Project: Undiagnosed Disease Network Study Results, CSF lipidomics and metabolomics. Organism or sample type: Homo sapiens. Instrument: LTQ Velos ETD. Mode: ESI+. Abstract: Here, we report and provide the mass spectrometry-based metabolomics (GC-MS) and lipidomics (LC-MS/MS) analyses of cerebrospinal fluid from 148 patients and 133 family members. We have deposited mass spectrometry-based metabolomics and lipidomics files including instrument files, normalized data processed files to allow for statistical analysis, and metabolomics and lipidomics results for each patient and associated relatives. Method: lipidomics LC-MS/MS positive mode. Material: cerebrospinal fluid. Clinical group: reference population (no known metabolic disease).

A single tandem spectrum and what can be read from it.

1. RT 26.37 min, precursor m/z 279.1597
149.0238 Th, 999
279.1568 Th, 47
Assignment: C16H23O4+; most likely C16H22O4 as [M+H]+. No structure assigned. Likely class: Benzene and substituted derivatives.
Candidates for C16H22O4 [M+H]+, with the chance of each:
  Dibutyl phthalate, CCCCOC(=O)c1ccccc1C(=O)OCCCC: 35%
  Diisobutyl phthalate, CC(C)COC(=O)c1ccccc1C(=O)OCC(C)C: 7%
  Octyl hydrogen phthalate, CCCCCCCCOC(=O)c1ccccc1C(=O)O: 7%
  other: 51%
Assigned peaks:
  149.0238 C8H5O3+
  279.1568 C16H23O4+ (precursor)
